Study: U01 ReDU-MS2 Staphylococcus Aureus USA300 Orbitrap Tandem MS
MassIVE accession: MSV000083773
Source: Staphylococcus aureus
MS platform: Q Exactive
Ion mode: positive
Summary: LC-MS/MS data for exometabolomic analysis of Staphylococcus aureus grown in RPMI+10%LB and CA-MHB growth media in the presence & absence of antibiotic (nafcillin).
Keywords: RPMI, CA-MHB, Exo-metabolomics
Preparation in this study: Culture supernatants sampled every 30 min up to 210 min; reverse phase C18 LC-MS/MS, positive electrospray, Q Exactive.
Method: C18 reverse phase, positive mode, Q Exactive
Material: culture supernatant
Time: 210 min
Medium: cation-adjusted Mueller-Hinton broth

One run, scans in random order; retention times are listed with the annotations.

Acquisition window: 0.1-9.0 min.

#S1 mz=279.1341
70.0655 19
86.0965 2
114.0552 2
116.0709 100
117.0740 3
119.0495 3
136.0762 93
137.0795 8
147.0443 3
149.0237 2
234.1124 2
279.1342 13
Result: C14H18N2O4, seen as [M+H]+. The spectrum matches tyrosyl-proline, NC(Cc1ccc(O)cc1)C(=O)N1CCCC1C(=O)O (MSI level 2). Compound class: Carboxylic acids and derivatives. It comes off at 1.63 min.
Annotated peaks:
  m/z 70.0655 C4H8N+ pyrrolinium (proline/pyrrolidine immonium)
  m/z 86.0965 C5H12N+ (loss of C9H7NO4)
  m/z 114.0552 C5H8NO2+ (loss of C9H11NO2)
  m/z 116.0709 C5H10NO2+ (loss of C9H9NO2)
  m/z 119.0495 C8H7O+ (loss of C6H12N2O3)
  m/z 136.0762 C8H10NO+ tyrosine immonium
  m/z 147.0443 C9H7O2+ (loss of C5H12N2O2)
  m/z 149.0237 C8H5O3+ (loss of C6H14N2O)
  m/z 279.1342 C14H19N2O4+ precursor

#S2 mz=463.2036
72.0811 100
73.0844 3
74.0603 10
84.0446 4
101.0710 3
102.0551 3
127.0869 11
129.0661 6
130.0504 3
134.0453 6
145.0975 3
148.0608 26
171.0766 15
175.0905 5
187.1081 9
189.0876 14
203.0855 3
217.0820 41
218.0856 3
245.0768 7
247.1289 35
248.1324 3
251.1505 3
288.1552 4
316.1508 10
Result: Ion C18H31N4O10+, likely [M+H]+ of C18H30N4O10; structure open. Likely class: Polypeptides. It comes off at 0.82 min.
Annotated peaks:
  m/z 72.0811 C4H10N+
  m/z 74.0603 C3H8NO+
  m/z 127.0869 C6H11N2O+
  m/z 129.0661 C5H9N2O2+
  m/z 134.0453 C4H8NO4+
  m/z 148.0608 C5H10NO4+
  m/z 171.0766 C7H11N2O3+
  m/z 187.1081 C8H15N2O3+
  m/z 189.0876 C7H13N2O4+
  m/z 217.0820 C8H13N2O5+
  m/z 245.0768 C9H13N2O6+
  m/z 247.1289 C10H19N2O5+
  m/z 316.1508 C13H22N3O6+ (loss of C5H9NO4)
Chance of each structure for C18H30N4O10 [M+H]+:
  CC(C)C(NC(=O)C(CC(=O)O)NC(=O)C(N)C(C)O)C(=O)NC(CCC(=O)O)C(=O)O (in silico), p=0.21
  something else, p=0.79

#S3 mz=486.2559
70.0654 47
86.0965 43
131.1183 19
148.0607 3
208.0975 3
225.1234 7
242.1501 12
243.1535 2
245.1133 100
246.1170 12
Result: Composition C21H36N5O8+; not identified further. It comes off at 1.50 min.
Annotated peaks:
  m/z 70.0654 C4H8N+
  m/z 86.0965 C5H12N+
  m/z 131.1183 C6H15N2O+
  m/z 225.1234 C11H17N2O3+
  m/z 242.1501 C11H20N3O3+
  m/z 245.1133 C10H17N2O5+

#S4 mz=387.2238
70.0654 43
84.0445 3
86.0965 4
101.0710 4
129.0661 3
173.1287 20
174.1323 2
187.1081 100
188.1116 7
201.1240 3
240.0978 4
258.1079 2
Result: Ion C17H31N4O6+, likely [M+H]+ of C17H30N4O6; structure open. It comes off at 1.04 min.
Annotated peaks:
  m/z 70.0654 C4H8N+
  m/z 86.0965 C5H12N+
  m/z 173.1287 C8H17N2O2+
  m/z 187.1081 C8H15N2O3+
Chance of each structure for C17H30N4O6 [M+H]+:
  CC(NC(=O)C1CCCN1C(=O)C(NC(=O)C(N)C(C)O)C(C)C)C(=O)O (in silico), p=0.21
  something else, p=0.79

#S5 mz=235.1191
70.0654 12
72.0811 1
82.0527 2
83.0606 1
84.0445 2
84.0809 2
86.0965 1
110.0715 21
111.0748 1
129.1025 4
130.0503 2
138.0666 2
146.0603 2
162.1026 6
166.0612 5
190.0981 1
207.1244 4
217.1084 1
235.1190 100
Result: Level 2: Cyclo(his-pro) | C11H14N4O2 | [M+H]+ | O=C1NC(Cc2cnc[nH]2)C(=O)N2CCCC12. (Organic acids and derivatives / Carboxylic acids and derivatives). It comes off at 0.70 min.
Annotated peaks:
  m/z 70.0654 C4H8N+ (loss of C7H7N3O2)
  m/z 110.0715 C5H8N3+ (loss of C6H7NO2)
  m/z 138.0666 C6H8N3O+ (loss of C5H7NO)
  m/z 162.1026 C9H12N3+ (loss of C2H3NO2)
  m/z 166.0612 C7H8N3O2+ (loss of C4H7N)
  m/z 190.0981 C10H12N3O+ (loss of CH3NO)
  m/z 207.1244 C10H15N4O+ (loss of CO)
  m/z 217.1084 C11H13N4O+ (loss of H2O)
  m/z 235.1190 C11H15N4O2+ precursor

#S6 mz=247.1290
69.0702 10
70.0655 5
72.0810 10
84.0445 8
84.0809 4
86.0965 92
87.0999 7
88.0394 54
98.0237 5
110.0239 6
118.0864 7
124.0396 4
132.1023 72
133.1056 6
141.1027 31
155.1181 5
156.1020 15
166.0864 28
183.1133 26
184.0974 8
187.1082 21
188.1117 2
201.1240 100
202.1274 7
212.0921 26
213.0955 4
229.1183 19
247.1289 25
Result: Putatively aspartylleucine (C10H18N2O5, [M+H]+): C(=O)(O)C(CC(C)C)NC(=O)C(N)CC(=O)O Stereochemistry is not determined. Compound class: Organic acids and derivatives > Carboxylic acids and derivatives. It comes off at 1.21 min.
Annotated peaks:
  m/z 69.0702 C5H9+ (loss of C5H10N2O5)
  m/z 70.0655 C4H8N+ (loss of C6H11NO5)
  m/z 72.0810 C4H10N+ (loss of C6H9NO5)
  m/z 84.0445 C4H6NO+ (loss of C6H13NO4)
  m/z 84.0809 C5H10N+ (loss of C5H9NO5)
  m/z 86.0965 C5H12N+ (loss of C5H7NO5)
  m/z 88.0394 C3H6NO2+ (loss of C7H13NO3)
  m/z 98.0237 C4H4NO2+ (loss of C6H15NO3)
  m/z 110.0239 C5H4NO2+ (loss of C5H15NO3)
  m/z 124.0396 C6H6NO2+ (loss of C4H13NO3)
  m/z 132.1023 C6H14NO2+ (loss of C4H5NO3)
  m/z 141.1027 C7H13N2O+ (loss of C3H6O4)
  m/z 155.1181 C8H15N2O+ (loss of C2H4O4)
  m/z 156.1020 C8H14NO2+ (loss of C2H5NO3)
  m/z 166.0864 C9H12NO2+ (loss of CH7NO3)
  m/z 183.1133 C9H15N2O2+ (loss of CH2O2 + H2O)
  m/z 184.0974 C9H14NO3+ (loss of CH5NO2)
  m/z 187.1082 C8H15N2O3+ (loss of C2H4O2)
  m/z 201.1240 C9H17N2O3+ (loss of CH2O2)
  m/z 212.0921 C10H14NO4+ (loss of H2O + NH3)
  m/z 229.1183 C10H17N2O4+ (loss of H2O)
  m/z 247.1289 C10H19N2O5+ precursor

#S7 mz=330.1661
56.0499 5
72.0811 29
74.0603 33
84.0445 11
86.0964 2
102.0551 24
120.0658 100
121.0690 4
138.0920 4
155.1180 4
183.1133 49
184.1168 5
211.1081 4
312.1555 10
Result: Ion C14H24N3O6+, likely [M+H]+ of C14H23N3O6; structure open. It comes off at 1.77 min.
Annotated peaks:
  m/z 56.0499 C3H6N+
  m/z 72.0811 C4H10N+
  m/z 74.0603 C3H8NO+
  m/z 84.0445 C4H6NO+
  m/z 102.0551 C4H8NO2+
  m/z 120.0658 C4H10NO3+
  m/z 138.0920 C8H12NO+ (loss of C6H12N2O5)
  m/z 183.1133 C9H15N2O2+ (loss of C5H9NO4)
  m/z 211.1081 C10H15N2O3+ (loss of C4H9NO3)
  m/z 312.1555 C14H22N3O5+ (loss of H2O)

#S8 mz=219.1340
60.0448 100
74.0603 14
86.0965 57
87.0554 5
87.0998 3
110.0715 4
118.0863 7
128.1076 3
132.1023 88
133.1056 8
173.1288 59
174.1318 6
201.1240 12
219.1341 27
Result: Neutral formula C9H18N2O4 ([M+H]+); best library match Serylleucine, SMILES CC(C)CC(NC(=O)C(N)CO)C(=O)O. Ambiguous: Ser-Ile (CCC(C)C(NC(=O)C(N)CO)C(=O)O) fits too. Belongs to Organic acids and derivatives > Carboxylic acids and derivatives. It comes off at 1.11 min.
Annotated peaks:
  m/z 60.0448 C2H6NO+ (loss of C7H13NO3)
  m/z 74.0603 C3H8NO+ (loss of C6H11NO3)
  m/z 86.0965 C5H12N+ (loss of C4H7NO4)
  m/z 87.0554 C3H7N2O+ (loss of C6H12O3)
  m/z 128.1076 C7H14NO+ (loss of C2H5NO3)
  m/z 132.1023 C6H14NO2+ (loss of C3H5NO2)
  m/z 173.1288 C8H17N2O2+ (loss of CH2O2)
  m/z 201.1240 C9H17N2O3+ (loss of H2O)
  m/z 219.1341 C9H19N2O4+ precursor

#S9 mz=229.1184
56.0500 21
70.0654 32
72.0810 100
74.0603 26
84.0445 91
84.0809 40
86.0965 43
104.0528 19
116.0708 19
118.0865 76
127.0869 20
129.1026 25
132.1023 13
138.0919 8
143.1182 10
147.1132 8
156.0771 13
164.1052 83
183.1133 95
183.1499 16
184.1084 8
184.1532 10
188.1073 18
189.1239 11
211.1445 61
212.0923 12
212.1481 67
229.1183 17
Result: Composition C10H17N2O4+; not identified further. Likely class: Carboxylic acids and derivatives. It comes off at 0.71 min.
Annotated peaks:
  m/z 56.0500 C3H6N+ (loss of C7H11NO4)
  m/z 70.0654 C4H8N+ (loss of C6H9NO4)
  m/z 72.0810 C4H10N+ (loss of C6H7NO4)
  m/z 74.0603 C3H8NO+ (loss of C7H9NO3)
  m/z 84.0445 C4H6NO+ (loss of C6H11NO3)
  m/z 84.0809 C5H10N+ (loss of C5H7NO4)
  m/z 86.0965 C5H12N+ (loss of C5H5NO4)
  m/z 116.0708 C5H10NO2+ (loss of C5H7NO2)
  m/z 118.0865 C5H12NO2+ (loss of C5H5NO2)
  m/z 127.0869 C6H11N2O+ (loss of C4H6O3)
  m/z 129.1026 C6H13N2O+ (loss of C4H4O3)
  m/z 132.1023 C6H14NO2+ (loss of C4H3NO2)
  m/z 138.0919 C8H12NO+ (loss of C2H5NO3)
  m/z 143.1182 C7H15N2O+ (loss of C3H2O3)
  m/z 147.1132 C6H15N2O2+ (loss of C4H2O2)
  m/z 183.1133 C9H15N2O2+ (loss of CH2O2)
  m/z 212.0923 C10H14NO4+ (loss of NH3)
  m/z 229.1183 C10H17N2O4+ precursor

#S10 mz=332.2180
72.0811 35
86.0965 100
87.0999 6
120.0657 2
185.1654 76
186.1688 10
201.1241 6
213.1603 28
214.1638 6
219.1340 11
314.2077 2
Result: Ion C15H30N3O5+, likely [M+H]+ of C15H29N3O5; structure open. It comes off at 1.63 min.
Annotated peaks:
  m/z 72.0811 C4H10N+
  m/z 86.0965 C5H12N+
  m/z 185.1654 C10H21N2O+ (loss of C5H9NO4)
  m/z 201.1241 C9H17N2O3+ (loss of C6H13NO2)
  m/z 213.1603 C11H21N2O2+ (loss of C4H9NO3)
  m/z 219.1340 C9H19N2O4+ (loss of C6H11NO)
Chance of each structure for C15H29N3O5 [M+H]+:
  Leu-Val-Thr, CC(C)CC(N)C(=O)NC(C(=O)NC(C(=O)O)C(C)O)C(C)C, p=0.09
  Ile-Val-Thr, CCC(C)C(N)C(=O)NC(C(=O)NC(C(=O)O)C(C)O)C(C)C, p=0.03
  something else, p=0.88
